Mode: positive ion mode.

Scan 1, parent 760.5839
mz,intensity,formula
95.0851,11,C7H11+
149.8062,11,
178.0551,12,
184.0740,100,
185.0818,11,C9H13O4+
195.0018,13,
265.2495,9,
277.2140,11,C18H29O2+
323.2139,13,
375.2187,10,
390.0124,9,
390.2990,10,C24H40NO3+
444.2876,11,C23H43NO5P+
457.0776,11,
589.5136,10,C38H69O4+ loss of C4H14NO4P
605.0577,10,
702.4337,11,
760.5838,18,C42H83NO8P+ (precursor)
ID: Lipid: PC 34:1 (C42H82NO8P, [M+H]+). Observed at 463 s.

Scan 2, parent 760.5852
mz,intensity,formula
87.0777,10,
156.1042,8,
184.0741,100,
185.0777,16,
196.0079,8,
244.0744,8,
328.7625,9,
395.2273,8,
402.3165,9,C29H40N+
448.2476,9,C21H39NO7P+
463.1976,8,
505.2115,8,
540.0792,8,
575.5212,8,
577.5218,8,
590.4953,10,
757.5157,11,
760.5858,19,C42H83NO8P+ (precursor)
ID: Lipid: PC 34:1 (C42H82NO8P, [M+H]+). Observed at 466 s.

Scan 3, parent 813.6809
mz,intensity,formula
102.1126,7,
125.0004,10,C2H6O4P+
126.0694,5,
138.0558,7,C7H8NO2+
168.0642,7,C8H10NO3+
184.0729,100,
185.0742,14,
207.9963,8,
225.1287,5,C16H17O+
264.2629,8,
274.0903,18,
275.0965,7,
282.2756,6,
285.0794,5,
292.1022,6,
366.1354,16,
551.4946,6,
813.6766,9,C47H94N2O6P+ (precursor)
ID: [M+H]+ of SM 42:2;O2, C47H93N2O6P (rule-based lipid annotation). Sum composition; the individual chains are not resolved. Observed at 508 s.

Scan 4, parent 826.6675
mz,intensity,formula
86.0974,8,C5H12N+
104.1049,9,
184.0732,100,
185.0764,25,
268.1485,8,
359.1124,10,
391.2776,10,
393.0529,10,
407.7491,10,
464.1295,10,
503.3902,9,
591.5611,9,
616.3016,9,
682.4901,10,
723.5527,9,
741.5891,10,C47H82O4P+ loss of CH11NO3
824.6273,8,
826.6706,9,C48H93NO7P+ (precursor)
ID: ether phosphatidylcholine; PC O-40:3; C48H92NO7P; [M+H]+. Observed at 559 s.

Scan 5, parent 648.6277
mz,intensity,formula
124.0866,12,
167.0919,11,
209.1103,12,
211.1735,14,
227.1963,12,
252.2673,30,C17H34N+
253.1063,12,
253.2633,15,
264.2682,100,C18H34N+
265.2682,28,
267.2899,11,
279.1404,11,
282.2790,30,C18H36NO+
283.2826,14,
284.2832,15,
630.6166,17,C42H80NO2+ loss of H2O
645.4738,11,
646.5938,11,
ID: Level 3: Cer 18:1;O2/24:1 | C42H81NO3 | [M+H]+. Double-bond positions are not determined. Observed at 594 s.

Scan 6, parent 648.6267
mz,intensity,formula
81.0857,12,
98.1054,8,
149.1283,7,
184.0762,8,
207.1232,7,
253.2710,10,
260.1371,7,
264.2687,100,C18H34N+
265.2711,32,
282.2760,23,
282.3143,10,C19H40N+
311.3044,9,
319.1922,8,
391.3171,8,
569.4221,8,
629.6062,11,C42H79NO2+•
630.6171,13,C42H80NO2+ loss of H2O
645.5279,9,
ID: Lipid: Cer 18:1;O2/24:1 (C42H81NO3, [M+H]+). Double-bond positions are not determined. Observed at 595 s.

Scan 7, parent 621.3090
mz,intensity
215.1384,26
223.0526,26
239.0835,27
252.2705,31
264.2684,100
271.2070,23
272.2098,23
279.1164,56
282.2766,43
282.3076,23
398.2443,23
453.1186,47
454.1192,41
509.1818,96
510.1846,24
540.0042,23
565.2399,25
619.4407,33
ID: Unassigned. Observed at 598 s.

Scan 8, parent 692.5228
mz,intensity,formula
95.0833,7,
109.0993,5,
109.1186,4,
121.1012,6,C9H13+
138.1385,4,
237.2223,5,C16H29O+
239.2350,19,C16H31O+
282.2722,5,
301.1390,5,C11H26O7P+
313.2742,5,C19H37O3+
314.2791,6,
413.2681,7,C19H42O7P+
549.4860,41,C35H65O4+ loss of C2H10NO4P
550.4903,13,
551.5029,100,C35H67O4+ loss of C2H8NO4P
551.5707,5,
552.5067,41,
553.5082,12,
ID: Fragments are those of a phosphatidylethanolamine. Mass fits PE 32:0, C37H74NO8P, as [M+H]+. Observed at 603 s.

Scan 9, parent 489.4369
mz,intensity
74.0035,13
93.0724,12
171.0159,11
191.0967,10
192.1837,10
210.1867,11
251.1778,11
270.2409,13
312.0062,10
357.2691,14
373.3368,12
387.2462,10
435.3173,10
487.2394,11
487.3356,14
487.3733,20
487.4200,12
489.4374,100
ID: No confident match or formula. Observed at 620 s.

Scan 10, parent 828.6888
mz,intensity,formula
121.0650,13,C8H9O+
136.1273,16,
184.0739,100,
252.2763,17,
264.2674,90,C18H34N+
266.2737,22,
288.1960,17,C18H26NO2+
305.9761,18,
311.3079,13,
413.2800,13,
591.5205,13,
619.6129,13,C45H79+
630.6175,34,C42H80NO2+ loss of C6H15O5P
631.6232,33,
632.6243,26,
648.6298,23,C42H82NO3+ loss of C6H13O4P
810.6809,20,
811.6674,21,
ID: [M+H]+ of PC O-40:2, C48H94NO7P (rule-based lipid annotation). Observed at 625 s.

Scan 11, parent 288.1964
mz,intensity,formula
84.8735,6,
107.0620,8,
107.0974,6,
146.0602,20,C9H8NO+ loss of C9H18O
147.0676,24,C9H9NO+•
148.0699,7,
166.0974,7,
175.0630,78,C10H9NO2+•
176.0662,29,
184.0770,9,
186.0562,51,
188.0699,41,C11H10NO2+ loss of C7H16
189.0722,8,
205.1626,8,
214.0823,8,
230.1163,12,C14H16NO2+ loss of C4H10
286.1846,11,
288.1944,100,C18H26NO2+ (precursor)
ID: Ion formula C18H26NO2+; adduct and structure open. Likely class: Quinolines and derivatives. (p = 0.98). Observed at 681 s.

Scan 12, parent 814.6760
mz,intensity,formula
93.0667,12,
146.9806,12,C3HNO6+•
150.1033,21,C10H14O+•
152.0995,15,
184.0713,29,
252.2697,14,C17H34N+
264.2692,100,C18H34N+
265.2710,39,
282.2813,17,
370.3730,20,
616.6008,86,C41H78NO2+ loss of C6H14O7
617.6031,38,
618.6100,21,C45H78+•
619.6243,16,
634.6115,53,C41H80NO3+ loss of C6H12O6
635.6149,22,
636.6146,15,
798.6696,14,
ID: Likely formula C47H91NO9 ([M+H]+, ion C47H92NO9+). Likely class: Sphingolipids. (p = 0.93). Observed at 689 s.

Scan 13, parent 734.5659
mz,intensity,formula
52.0027,14,
95.0842,14,C7H11+
123.1144,13,
184.0734,100,
184.1220,15,
226.1325,12,
260.0445,13,
280.2673,12,
308.2821,12,
315.2877,13,C19H39O3+
316.1848,12,
496.3473,17,
534.3996,12,
591.5382,52,C38H71O4+ loss of C2H10NO4P
592.2828,12,
592.5347,27,
732.4464,13,
734.5721,17,C40H81NO8P+ (precursor)
ID: phosphatidylcholine; PC 32:0; C40H80NO8P; [M+H]+. Sum composition; the individual chains are not resolved. Observed at 710 s.

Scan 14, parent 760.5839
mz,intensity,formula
101.0689,10,
141.1710,10,
165.0043,10,
165.0682,11,C6H14O3P+
183.8412,10,
184.0720,100,
185.0656,18,
193.2349,10,
194.9971,13,
235.0267,9,
278.1482,9,
357.2577,12,C27H33+
435.2052,11,
564.5174,11,C39H66NO+ loss of C3H17O7P
571.2162,10,
575.5117,14,
593.5352,9,
760.5825,10,C42H83NO8P+ (precursor)
ID: [M+H]+ of PC 34:1, C42H82NO8P. (p = 0.95). Observed at 740 s.

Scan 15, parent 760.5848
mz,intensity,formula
83.0865,11,C6H11+
101.0750,8,
125.0028,7,
148.0912,8,
183.9626,7,C2H3NO7P+
184.0728,100,
184.1946,7,
195.0075,7,
247.1399,8,
295.1117,6,
353.3015,6,
565.5300,7,C40H69O+ loss of C2H14NO7P
589.5190,11,C38H69O4+ loss of C4H14NO4P
602.4844,7,
603.9882,7,
698.4523,9,
716.6829,7,
757.6434,8,
ID: PC 34:1, C42H82NO8P, [M+H]+; phosphatidylcholine by its class-specific fragments. Sum composition; the individual chains are not resolved. Observed at 770 s.

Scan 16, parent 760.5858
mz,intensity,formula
150.9913,12,
156.0450,12,C10H6NO+
168.1113,12,
170.9661,12,
184.0726,100,
185.0808,12,C9H13O4+
186.0827,12,
209.1165,13,C12H17O3+
217.0872,12,C13H13O3+
299.0616,12,
346.9087,12,
351.2315,15,
421.2302,12,
465.3133,13,
549.9041,12,
575.7397,12,
643.2887,14,
760.5822,19,C42H83NO8P+ (precursor)
ID: phosphatidylcholine; PC 34:1; C42H82NO8P; [M+H]+. Observed at 771 s.

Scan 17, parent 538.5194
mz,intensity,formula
135.1135,11,
184.9791,13,
204.0934,11,
225.0157,12,
227.1946,12,
237.0608,11,
251.0739,11,
252.2648,13,
264.2693,100,C18H34N+
265.2710,39,
273.1388,11,
282.2799,16,C18H36NO+
311.2659,11,
359.2256,13,
373.2811,12,
444.7994,13,
535.4446,13,
536.6159,12,
ID: Lipid: Cer 18:1;O2/16:0 (C34H67NO3, [M+H]+). Double-bond positions are not determined. Observed at 783 s.

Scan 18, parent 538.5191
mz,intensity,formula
252.2681,16,C17H34N+
264.2694,100,C18H34N+
265.2729,22,
266.2775,5,
282.2794,17,C18H36NO+
ID: Fragments are those of a ceramide. Mass fits Cer 18:1;O2/16:0, C34H67NO3, as [M+H]+. Double-bond positions are not determined. Observed at 788 s.

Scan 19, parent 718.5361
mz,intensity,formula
81.0714,9,
97.1008,10,C7H13+
109.0605,8,
139.0252,10,C6H5NO3+•
183.2031,8,
184.0743,60,
226.9502,8,
247.0180,8,
284.2950,8,C18H38NO+
313.2730,10,C19H37O3+
575.5011,34,C37H67O4+ loss of C2H10NO4P
576.5071,15,
577.5181,100,C37H69O4+ loss of C2H8NO4P
577.6111,9,
578.5237,32,
579.5315,36,C37H71O4+ loss of C2H6NO4P
580.5270,17,C36H70NO4+ loss of C3H7O4P
581.5367,9,
ID: Ion formula C39H77NO8P+; adduct and structure open. Likely class: Glycerophospholipids. (p = 0.97). Observed at 788 s.

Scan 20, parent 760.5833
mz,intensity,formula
53.9091,4,
90.9763,4,
181.1159,4,
184.0737,100,
185.0762,10,
195.0022,9,
216.9434,4,
226.9488,13,
564.4906,4,
575.4963,6,
577.5134,7,
589.5138,6,C38H69O4+ loss of C4H14NO4P
590.5190,5,
620.5681,6,
623.4966,4,C34H72O7P+ loss of C8H11NO
714.4975,4,
758.4980,5,
760.5843,11,C42H83NO8P+ (precursor)
ID: phosphatidylcholine; PC 34:1; C42H82NO8P; [M+H]+. Observed at 790 s.

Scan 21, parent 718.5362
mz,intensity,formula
97.1000,10,C7H13+
111.0855,11,
120.9623,9,
166.0914,10,
182.0936,10,C6H17NO3P+
184.0722,100,
185.0740,9,
186.1583,8,
226.9493,10,
242.9237,11,
294.0361,8,
313.2658,8,
514.1327,8,
575.4986,34,
577.5140,65,
578.5212,21,
579.5334,12,C37H71O4+ loss of C2H6NO4P
580.5359,14,
ID: Ion formula C39H77NO8P+; adduct and structure open. Likely class: Glycerophospholipids. (p = 0.96). Observed at 794 s.

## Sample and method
Source: Pseudomonas aeruginosa
Instrument: maXis
Strain: PACF09
Treatment: no bicarbonate (control)
Data set: Bicarbonate and Pseudomonas 3D
Keywords: 3D Microbial culture
MassIVE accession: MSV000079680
